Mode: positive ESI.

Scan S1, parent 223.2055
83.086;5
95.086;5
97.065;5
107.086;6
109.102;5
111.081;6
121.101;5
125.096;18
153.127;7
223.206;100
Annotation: Likely formula C15H26O ([M+H]+, ion C15H27O+). Estimated probability 0.97. Retention 10.8 min.
Chance of each structure for C15H26O [M+H]+: 0.43 3-heptyl-5,5-dimethylcyclohex-2-en-1-one, CCCCCCCC1=CC(=O)CC(C)(C)C1 | 0.57 not listed

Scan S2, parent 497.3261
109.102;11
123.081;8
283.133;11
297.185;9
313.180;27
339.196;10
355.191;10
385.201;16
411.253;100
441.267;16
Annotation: Composition C31H45O5+; not identified further. Estimated probability 0.94. Retention 10.8 min.

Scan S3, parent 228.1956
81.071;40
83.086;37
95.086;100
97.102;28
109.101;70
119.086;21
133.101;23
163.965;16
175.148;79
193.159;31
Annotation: Composition C13H26NO2+; not identified further. Class: Fatty Acyls. Estimated probability 1.00. Retention 10.8 min.

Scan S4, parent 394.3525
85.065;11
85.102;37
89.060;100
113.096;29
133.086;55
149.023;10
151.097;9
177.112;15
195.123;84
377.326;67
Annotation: Likely formula C21H44O5 ([M+NH4]+, ion C21H48NO5+). Class: Organooxygen compounds. Estimated probability 0.97. Retention 10.8 min.
Chance of each structure for C21H44O5 [M+NH4]+: 0.39 2-[2-[2-(2-tridecoxyethoxy)ethoxy]ethoxy]ethanol, CCCCCCCCCCCCCOCCOCCOCCOCCO | 0.11 2-[2-[2-[2-(11-methyldodecoxy)ethoxy]ethoxy]ethoxy]ethanol, CC(C)CCCCCCCCCCOCCOCCOCCOCCO | 0.03 CCCCCCCCCC(C)CCOCCOCCOCCOCCO (in silico) | 0.47 not listed

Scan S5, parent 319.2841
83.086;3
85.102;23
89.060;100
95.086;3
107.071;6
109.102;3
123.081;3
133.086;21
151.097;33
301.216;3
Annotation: Tentative: Triethylene Glycol Monododecyl Ether (C18H38O4, [M+H]+), O(CCCCCCCCCCCC)CCOCCOCCO, or a close isomer. Chain isomers are possible. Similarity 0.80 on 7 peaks. Retention 10.8 min.

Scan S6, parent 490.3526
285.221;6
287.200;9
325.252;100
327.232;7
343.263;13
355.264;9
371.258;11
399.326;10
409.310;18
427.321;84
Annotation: Composition C29H48NO5+; not identified further. Estimated probability 0.93. Retention 10.9 min.

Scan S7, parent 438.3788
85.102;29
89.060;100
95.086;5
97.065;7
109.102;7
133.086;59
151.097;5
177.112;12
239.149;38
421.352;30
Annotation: Likely formula C23H48O6 ([M+NH4]+, ion C23H52NO6+). Class: Organooxygen compounds. Estimated probability 0.96. Retention 10.9 min.
Chance of each structure for C23H48O6 [M+NH4]+: 0.30 2-[2-[2-[2-(2-tridecoxyethoxy)ethoxy]ethoxy]ethoxy]ethanol, CCCCCCCCCCCCCOCCOCCOCCOCCOCCO | 0.70 not listed

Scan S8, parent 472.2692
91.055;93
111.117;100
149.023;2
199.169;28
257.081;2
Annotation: Composition C27H38NO6+; not identified further. Class: Benzene and substituted derivatives. Estimated probability 1.00. Retention 10.9 min.

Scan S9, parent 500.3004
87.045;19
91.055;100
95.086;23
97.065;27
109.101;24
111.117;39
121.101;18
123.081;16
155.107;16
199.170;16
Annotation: Composition C29H42NO6+; not identified further. Estimated probability 0.95. Retention 10.9 min.

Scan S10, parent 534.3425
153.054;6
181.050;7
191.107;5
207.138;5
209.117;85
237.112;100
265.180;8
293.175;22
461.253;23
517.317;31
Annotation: Likely formula C30H44O7 ([M+NH4]+, ion C30H48NO7+). Estimated probability 0.93. Retention 11.0 min.

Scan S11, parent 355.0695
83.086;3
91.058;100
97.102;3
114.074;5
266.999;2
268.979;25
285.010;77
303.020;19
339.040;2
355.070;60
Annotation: No annotation. Retention 11.1 min.

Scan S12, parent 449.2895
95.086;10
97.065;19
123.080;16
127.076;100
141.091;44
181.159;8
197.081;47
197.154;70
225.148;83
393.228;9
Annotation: Composition C26H41O6+; not identified further. Estimated probability 0.91. Retention 11.2 min.

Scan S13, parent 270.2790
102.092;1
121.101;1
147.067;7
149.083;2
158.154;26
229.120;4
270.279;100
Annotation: Composition C17H36NO+; not identified further. Estimated probability 1.00. Retention 11.2 min.
Chance of each structure for C17H35NO [M+H]+: 0.21 N-octylnonanamide, CCCCCCCCNC(=O)CCCCCCCC | 0.79 not listed

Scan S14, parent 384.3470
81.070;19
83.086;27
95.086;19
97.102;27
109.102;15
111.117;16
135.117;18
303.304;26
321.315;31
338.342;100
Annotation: Likely formula C23H45NO3 ([M+H]+, ion C23H46NO3+). Estimated probability 0.98. Retention 11.4 min.
Chance of each structure for C23H45NO3 [M+H]+: 0.14 23-amino-23-oxotricosanoic acid, NC(=O)CCCCCCCCCCCCCCCCCCCCCC(=O)O | 0.86 not listed

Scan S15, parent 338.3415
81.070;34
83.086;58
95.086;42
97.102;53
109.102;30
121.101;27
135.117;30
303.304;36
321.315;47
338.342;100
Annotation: Composition C22H44NO+; not identified further. Class: Fatty Acyls. Estimated probability 1.00. Retention 11.4 min.

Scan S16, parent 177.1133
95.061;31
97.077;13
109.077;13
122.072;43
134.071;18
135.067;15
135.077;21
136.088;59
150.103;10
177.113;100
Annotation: Composition C9H13N4+; not identified further. Estimated probability 1.00. Retention 11.5 min.

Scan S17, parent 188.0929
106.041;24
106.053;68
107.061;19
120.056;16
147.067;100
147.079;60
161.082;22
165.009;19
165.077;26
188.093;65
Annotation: Composition C9H10N5+; not identified further. Estimated probability 0.98. Retention 11.5 min.

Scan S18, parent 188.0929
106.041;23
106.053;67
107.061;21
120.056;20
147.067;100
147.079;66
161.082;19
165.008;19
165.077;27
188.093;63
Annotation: Composition C9H10N5+; not identified further. Estimated probability 0.98. Retention 11.9 min.

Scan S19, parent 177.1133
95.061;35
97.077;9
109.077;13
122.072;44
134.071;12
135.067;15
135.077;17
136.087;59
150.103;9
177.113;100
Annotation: Composition C9H13N4+; not identified further. Estimated probability 1.00. Retention 11.9 min.

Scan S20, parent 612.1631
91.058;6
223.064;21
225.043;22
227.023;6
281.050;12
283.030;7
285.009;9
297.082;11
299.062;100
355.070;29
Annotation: Not annotated. Retention 12.2 min.

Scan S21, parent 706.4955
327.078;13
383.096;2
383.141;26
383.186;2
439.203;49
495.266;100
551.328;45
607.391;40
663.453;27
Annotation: No annotation. Retention 12.4 min.

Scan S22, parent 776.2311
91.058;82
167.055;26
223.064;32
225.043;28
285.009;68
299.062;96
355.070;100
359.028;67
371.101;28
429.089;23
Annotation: No annotation. Retention 12.6 min.

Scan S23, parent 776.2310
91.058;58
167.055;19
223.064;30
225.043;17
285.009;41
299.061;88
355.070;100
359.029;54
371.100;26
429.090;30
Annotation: Not annotated. Retention 12.7 min.

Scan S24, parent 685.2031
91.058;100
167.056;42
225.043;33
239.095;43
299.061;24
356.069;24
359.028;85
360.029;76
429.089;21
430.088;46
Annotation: Unknown. Retention 12.9 min.

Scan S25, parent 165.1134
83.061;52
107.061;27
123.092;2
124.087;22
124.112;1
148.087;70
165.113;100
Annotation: Composition C8H13N4+; not identified further. Estimated probability 1.00. Retention 13.1 min.

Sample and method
Acquired on: Q Exactive
Method: positive mode
Run type: blank
Project: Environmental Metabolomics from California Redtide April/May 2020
